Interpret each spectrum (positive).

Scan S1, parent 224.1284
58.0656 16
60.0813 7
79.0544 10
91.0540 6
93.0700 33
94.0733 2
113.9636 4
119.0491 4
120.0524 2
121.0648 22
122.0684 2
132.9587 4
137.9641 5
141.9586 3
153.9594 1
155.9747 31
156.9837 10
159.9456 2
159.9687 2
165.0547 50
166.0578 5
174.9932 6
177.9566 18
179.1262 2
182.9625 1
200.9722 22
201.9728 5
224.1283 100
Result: Ion formula C12H18NO3+; adduct and structure open. (p = 1.00). It comes off at 7 s.

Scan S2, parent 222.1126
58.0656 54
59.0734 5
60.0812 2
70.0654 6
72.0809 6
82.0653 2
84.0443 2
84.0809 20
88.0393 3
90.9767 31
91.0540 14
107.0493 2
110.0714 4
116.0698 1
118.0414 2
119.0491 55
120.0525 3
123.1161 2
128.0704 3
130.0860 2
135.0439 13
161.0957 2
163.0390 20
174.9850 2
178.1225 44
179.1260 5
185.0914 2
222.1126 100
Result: Ion formula C12H16NO3+; adduct and structure open. (p = 1.00). It comes off at 14 s.
Possible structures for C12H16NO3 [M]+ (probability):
C[N+](C)(C)CC(=O)c1ccc(C(=O)O)cc1 (in silico), p=9%
C[N+](C)(C)C(C(=O)O)C(=O)c1ccccc1 (in silico), p=7%
none of these, p=84%

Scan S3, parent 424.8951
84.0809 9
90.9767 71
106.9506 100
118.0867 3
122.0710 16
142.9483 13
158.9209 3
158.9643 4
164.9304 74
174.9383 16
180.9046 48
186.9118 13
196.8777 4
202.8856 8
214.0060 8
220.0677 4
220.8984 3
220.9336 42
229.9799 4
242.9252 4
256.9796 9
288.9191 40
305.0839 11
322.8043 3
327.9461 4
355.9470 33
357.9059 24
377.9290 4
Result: Unknown. It comes off at 15 s.

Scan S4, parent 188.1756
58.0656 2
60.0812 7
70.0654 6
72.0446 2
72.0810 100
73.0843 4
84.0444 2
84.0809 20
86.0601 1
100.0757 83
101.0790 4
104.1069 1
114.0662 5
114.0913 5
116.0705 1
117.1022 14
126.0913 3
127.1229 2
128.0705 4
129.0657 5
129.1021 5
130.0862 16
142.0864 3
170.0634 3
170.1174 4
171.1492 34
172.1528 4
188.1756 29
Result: Putatively N1-Acetylspermidine (C9H21N3O, [M+H]+): CC(=O)NCCCNCCCCN. Belongs to Organic acids and derivatives > Carboximidic acids and derivatives. It comes off at 15 s.

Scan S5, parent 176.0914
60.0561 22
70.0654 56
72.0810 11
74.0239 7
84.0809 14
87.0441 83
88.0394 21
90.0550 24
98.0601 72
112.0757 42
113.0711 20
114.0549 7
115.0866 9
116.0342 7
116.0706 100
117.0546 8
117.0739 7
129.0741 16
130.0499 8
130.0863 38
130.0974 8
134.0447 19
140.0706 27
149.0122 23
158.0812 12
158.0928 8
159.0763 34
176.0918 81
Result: Fragments: 130.0863 C6H12NO2+, 116.0706 C5H10NO2+, 112.0757 C6H10NO+, 98.0601 C5H8NO+, 87.0441 C4H7O2+, 70.0654 C4H8N+. C7H14NO4+; most likely C7H13NO4 as [M+H]+. No structure assigned. Class: Carboxylic acids and derivatives. (p = 0.95). It comes off at 20 s.
Possible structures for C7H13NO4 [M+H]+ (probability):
Spermidic acid, O=C(O)CCCNCCC(=O)O, p=15%
CC(CC(=O)O)NC(C)C(=O)O, p=5%
none of these, p=80%

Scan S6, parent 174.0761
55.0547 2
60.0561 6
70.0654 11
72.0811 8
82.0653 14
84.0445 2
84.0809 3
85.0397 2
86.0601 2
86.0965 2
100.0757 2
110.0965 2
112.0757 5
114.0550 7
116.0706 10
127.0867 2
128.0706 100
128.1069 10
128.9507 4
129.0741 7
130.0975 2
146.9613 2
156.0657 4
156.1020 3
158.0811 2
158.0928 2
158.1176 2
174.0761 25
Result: C7H12NO4+; most likely C7H11NO4 as [M+H]+. No structure assigned. Class: Carboxylic acids and derivatives. (p = 0.95). It comes off at 21 s.
Possible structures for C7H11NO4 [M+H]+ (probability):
2,6-Piperidinedicarboxylic acid, O=C(O)C1CCCC(C(=O)O)N1, p=14%
none of these, p=86%

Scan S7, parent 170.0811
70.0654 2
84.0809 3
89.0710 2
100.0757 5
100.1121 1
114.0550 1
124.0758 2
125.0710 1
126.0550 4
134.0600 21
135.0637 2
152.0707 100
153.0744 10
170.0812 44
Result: Main product ions: 152.0707 C8H10NO2+, 134.0600 C8H8NO+. Ion formula C8H12NO3+; adduct and structure open. (p = 1.00). It comes off at 22 s.

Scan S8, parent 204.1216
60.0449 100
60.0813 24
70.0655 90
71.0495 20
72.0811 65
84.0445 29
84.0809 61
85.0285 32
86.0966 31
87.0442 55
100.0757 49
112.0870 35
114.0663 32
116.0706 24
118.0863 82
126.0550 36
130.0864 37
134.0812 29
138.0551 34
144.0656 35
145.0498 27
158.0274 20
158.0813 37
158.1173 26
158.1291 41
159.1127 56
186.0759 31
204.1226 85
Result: Ion formula C9H18NO4+; adduct and structure open. Class: Carboxylic acids and derivatives. (p = 0.92). It comes off at 22 s.

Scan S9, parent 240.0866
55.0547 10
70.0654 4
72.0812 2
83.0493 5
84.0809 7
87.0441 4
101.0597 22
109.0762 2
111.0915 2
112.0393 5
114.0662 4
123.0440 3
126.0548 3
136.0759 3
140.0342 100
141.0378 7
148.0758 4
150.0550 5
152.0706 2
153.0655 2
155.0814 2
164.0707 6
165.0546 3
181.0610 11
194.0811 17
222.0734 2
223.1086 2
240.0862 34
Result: C11H14NO5+; most likely C11H13NO5 as [M+H]+. No structure assigned. Class: Pyridines and derivatives. (p = 0.96). It comes off at 23 s.

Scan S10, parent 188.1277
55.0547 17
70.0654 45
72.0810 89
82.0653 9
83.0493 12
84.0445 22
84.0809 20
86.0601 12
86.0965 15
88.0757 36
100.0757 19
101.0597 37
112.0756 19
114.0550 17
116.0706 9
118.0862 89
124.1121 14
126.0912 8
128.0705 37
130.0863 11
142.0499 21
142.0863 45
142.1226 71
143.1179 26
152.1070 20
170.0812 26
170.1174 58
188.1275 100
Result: Fragment formulas: 142.1226 C8H16NO+, 118.0862 C5H12NO2+, 72.0810 C4H10N+. Ion formula C9H18NO3+; adduct and structure open. (p = 0.99). It comes off at 23 s.

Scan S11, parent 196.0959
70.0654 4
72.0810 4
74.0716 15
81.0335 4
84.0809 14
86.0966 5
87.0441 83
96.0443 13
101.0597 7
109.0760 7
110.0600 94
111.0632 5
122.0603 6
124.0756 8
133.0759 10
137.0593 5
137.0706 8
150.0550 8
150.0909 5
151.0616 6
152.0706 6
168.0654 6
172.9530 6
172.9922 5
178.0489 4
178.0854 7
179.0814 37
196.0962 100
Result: Ion formula C10H14NO3+; adduct and structure open. (p = 0.99). It comes off at 24 s.

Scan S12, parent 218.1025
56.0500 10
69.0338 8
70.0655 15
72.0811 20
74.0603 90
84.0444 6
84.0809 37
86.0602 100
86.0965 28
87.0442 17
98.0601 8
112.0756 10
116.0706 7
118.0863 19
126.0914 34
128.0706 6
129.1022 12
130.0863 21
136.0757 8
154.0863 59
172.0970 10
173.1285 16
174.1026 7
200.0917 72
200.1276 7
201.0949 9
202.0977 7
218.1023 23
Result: C9H16NO5+; most likely C9H15NO5 as [M+H]+. No structure assigned. (p = 0.97). It comes off at 25 s.

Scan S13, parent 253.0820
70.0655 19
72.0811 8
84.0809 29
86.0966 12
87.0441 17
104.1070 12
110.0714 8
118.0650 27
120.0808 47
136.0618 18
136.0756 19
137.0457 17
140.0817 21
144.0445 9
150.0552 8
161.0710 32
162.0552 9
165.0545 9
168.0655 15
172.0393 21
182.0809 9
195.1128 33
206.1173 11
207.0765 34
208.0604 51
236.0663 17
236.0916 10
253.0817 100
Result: C11H13N2O5+; most likely C11H12N2O5 as [M+H]+. No structure assigned. (p = 0.94). It comes off at 28 s.

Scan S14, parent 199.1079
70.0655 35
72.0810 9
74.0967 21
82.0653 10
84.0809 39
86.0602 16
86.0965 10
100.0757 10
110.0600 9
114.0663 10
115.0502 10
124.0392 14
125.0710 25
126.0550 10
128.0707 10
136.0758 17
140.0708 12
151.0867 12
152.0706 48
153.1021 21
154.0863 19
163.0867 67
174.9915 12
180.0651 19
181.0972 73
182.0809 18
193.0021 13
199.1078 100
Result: Main product ions: 181.0972 C9H13N2O2+, 163.0867 C9H11N2O+, 152.0706 C8H10NO2+, 125.0710 C6H9N2O+, 84.0809 C5H10N+, 70.0655 C4H8N+. Ion formula C9H15N2O3+; adduct and structure open. (p = 0.99). It comes off at 28 s.

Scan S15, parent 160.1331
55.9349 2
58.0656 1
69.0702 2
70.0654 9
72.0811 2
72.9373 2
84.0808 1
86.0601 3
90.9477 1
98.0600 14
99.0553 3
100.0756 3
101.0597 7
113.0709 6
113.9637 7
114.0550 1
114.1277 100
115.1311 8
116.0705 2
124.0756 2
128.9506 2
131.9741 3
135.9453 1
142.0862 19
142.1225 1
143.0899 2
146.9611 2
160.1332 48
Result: Assigned ions: 114.1277 C7H16N+, 98.0600 C5H8NO+. Ion formula C8H18NO2+; adduct and structure open. Class: Carboxylic acids and derivatives. (p = 1.00). It comes off at 28 s.

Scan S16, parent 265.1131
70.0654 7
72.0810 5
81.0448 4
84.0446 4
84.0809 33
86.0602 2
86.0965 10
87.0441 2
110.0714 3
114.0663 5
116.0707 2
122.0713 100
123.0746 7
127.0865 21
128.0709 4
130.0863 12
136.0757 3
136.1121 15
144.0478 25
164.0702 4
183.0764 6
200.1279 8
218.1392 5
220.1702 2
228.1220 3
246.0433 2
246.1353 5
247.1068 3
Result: Ion formula C12H17N4OS+; adduct and structure open. Class: Diazines. (p = 1.00). It comes off at 28 s.

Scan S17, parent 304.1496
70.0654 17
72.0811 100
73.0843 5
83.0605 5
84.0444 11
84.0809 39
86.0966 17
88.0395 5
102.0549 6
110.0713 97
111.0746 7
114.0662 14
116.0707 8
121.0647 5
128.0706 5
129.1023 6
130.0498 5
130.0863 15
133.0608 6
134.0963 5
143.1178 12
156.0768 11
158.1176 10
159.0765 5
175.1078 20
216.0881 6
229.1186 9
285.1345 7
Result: C12H22N3O6+; most likely C12H21N3O6 as [M+H]+. No structure assigned. (p = 0.95). It comes off at 28 s.

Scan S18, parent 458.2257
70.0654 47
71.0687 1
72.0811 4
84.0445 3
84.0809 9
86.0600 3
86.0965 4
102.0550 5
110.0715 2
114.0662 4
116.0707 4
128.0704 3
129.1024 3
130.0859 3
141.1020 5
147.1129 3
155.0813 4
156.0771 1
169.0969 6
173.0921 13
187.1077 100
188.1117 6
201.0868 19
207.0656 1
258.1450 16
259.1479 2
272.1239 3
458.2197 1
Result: C19H32N5O8+; most likely C19H31N5O8 as [M+H]+. No structure assigned. Class: Polypeptides. (p = 0.99). It comes off at 29 s.

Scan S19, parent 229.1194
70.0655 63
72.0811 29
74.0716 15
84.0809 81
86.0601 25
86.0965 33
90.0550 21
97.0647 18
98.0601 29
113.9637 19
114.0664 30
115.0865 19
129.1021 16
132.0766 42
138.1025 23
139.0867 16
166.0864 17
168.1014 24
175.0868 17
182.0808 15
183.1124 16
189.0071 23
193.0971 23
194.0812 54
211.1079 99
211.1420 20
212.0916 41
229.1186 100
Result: Main product ions: 211.1079 C10H15N2O3+, 84.0809 C5H10N+. Ion formula C10H17N2O4+; adduct and structure open. (p = 0.99). It comes off at 30 s.

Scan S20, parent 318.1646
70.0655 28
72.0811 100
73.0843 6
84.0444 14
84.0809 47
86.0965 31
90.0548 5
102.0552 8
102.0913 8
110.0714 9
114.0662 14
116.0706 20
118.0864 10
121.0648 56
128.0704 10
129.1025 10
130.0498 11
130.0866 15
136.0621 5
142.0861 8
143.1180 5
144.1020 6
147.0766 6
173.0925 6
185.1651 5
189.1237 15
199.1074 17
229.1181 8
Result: C13H24N3O6+; most likely C13H23N3O6 as [M+H]+. No structure assigned. (p = 0.96). It comes off at 31 s.

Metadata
Sample origin: Mus musculus
Acquired on: Q Exactive
Study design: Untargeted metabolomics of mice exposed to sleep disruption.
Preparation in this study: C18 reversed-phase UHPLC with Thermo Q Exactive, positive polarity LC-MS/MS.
Treatment: sleep disruption (group not specified)
Method: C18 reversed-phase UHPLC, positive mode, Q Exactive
Strain: C57BL/6N
Title: ONR MouseStudy
Keywords: Sleep disruption
